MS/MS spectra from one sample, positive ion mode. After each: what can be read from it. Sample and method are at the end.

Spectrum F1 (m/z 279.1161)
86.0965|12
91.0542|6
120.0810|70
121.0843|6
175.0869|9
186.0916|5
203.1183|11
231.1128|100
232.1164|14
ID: Likely formula C14H18N2O2S ([M+H]+, ion C14H19N2O2S+). Likely class: Carboxylic acids and derivatives. Retention time: 180 s.
Candidates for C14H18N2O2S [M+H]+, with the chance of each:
- 3-benzyl-6-(2-methylsulfanylethyl)piperazine-2,5-dione, CSCCC1NC(=O)C(Cc2ccccc2)NC1=O (in silico): 16%
- other: 84%
Fragment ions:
- 231.1128 C13H15N2O2+ loss of CH4S
- 203.1183 C12H15N2O+ loss of C2H4OS
- 186.0916 C12H12NO+ loss of C2H7NOS
- 175.0869 C10H11N2O+
- 120.0810 C8H10N+
- 91.0542 C7H7+
- 86.0965 C5H12N+

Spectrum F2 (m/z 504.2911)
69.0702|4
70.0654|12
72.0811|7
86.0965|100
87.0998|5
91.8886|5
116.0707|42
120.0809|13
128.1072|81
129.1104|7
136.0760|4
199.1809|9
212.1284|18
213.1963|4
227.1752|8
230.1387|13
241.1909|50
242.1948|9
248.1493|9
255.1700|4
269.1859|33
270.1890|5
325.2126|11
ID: Likely formula C23H41N3O9 ([M+H]+, ion C23H42N3O9+). Likely class: Carboxylic acids and derivatives. Retention time: 183 s.
Fragment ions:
- 325.2126 C17H29N2O4+
- 269.1859 C14H25N2O3+
- 255.1700 C13H23N2O3+
- 248.1493 C11H22NO5+
- 241.1909 C13H25N2O2+
- 230.1387 C11H20NO4+
- 227.1752 C12H23N2O2+
- 213.1963 C12H25N2O+
- 212.1284 C11H18NO3+
- 199.1809 C11H23N2O+
- 136.0760 C8H10NO+
- 128.1072 C7H14NO+
- 120.0809 C8H10N+
- 116.0707 C5H10NO2+
- 86.0965 C5H12N+
- 72.0811 C4H10N+
- 70.0654 C4H8N+
- 69.0702 C5H9+

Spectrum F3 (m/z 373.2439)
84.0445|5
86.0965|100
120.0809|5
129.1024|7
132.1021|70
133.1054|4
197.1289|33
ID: Likely formula C17H29N3O5 ([M+NH4]+, ion C17H33N4O5+). This ion alone may not settle the call. Retention time: 185 s.
Fragment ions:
- 197.1289 C10H17N2O2+
- 132.1021 C6H14NO2+
- 129.1024 C6H13N2O+
- 120.0809 C8H10N+
- 86.0965 C5H12N+
- 84.0445 C4H6NO+

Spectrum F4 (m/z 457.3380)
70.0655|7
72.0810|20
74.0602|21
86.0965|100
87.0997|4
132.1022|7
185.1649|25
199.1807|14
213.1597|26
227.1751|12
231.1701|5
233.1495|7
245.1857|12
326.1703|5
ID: Likely formula C23H44N4O5 ([M+H]+, ion C23H45N4O5+). Retention time: 186 s.
Fragment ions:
- 245.1857 C12H25N2O3+
- 233.1495 C10H21N2O4+
- 231.1701 C11H23N2O3+
- 227.1751 C12H23N2O2+
- 213.1597 C11H21N2O2+
- 199.1807 C11H23N2O+
- 185.1649 C10H21N2O+
- 132.1022 C6H14NO2+
- 86.0965 C5H12N+
- 74.0602 C3H8NO+
- 72.0810 C4H10N+
- 70.0655 C4H8N+

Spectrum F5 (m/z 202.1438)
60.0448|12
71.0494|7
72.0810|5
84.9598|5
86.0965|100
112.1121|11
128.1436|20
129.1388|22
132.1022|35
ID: Likely formula C10H19NO3 ([M+H]+, ion C10H20NO3+). Retention time: 191 s.
Fragment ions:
- 132.1022 C6H14NO2+ loss of C4H6O
- 128.1436 C8H18N+ loss of C2H2O3
- 112.1121 C7H14N+ loss of C3H6O3
- 86.0965 C5H12N+
- 72.0810 C4H10N+
- 71.0494 C4H7O+
- 60.0448 C2H6NO+

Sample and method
Organism or sample type: Bacteroides fragilis
Mass spectrometer: Q Exactive
Preparation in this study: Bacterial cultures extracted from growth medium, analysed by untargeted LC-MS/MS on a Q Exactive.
Material: bacterial culture
Treatment: bile acids added
Time: 72 h
Strain: G000009925 | Bacteroides fragilis NCTC 9343
Data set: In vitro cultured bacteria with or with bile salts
Keywords: Bile acids, Mono-culture
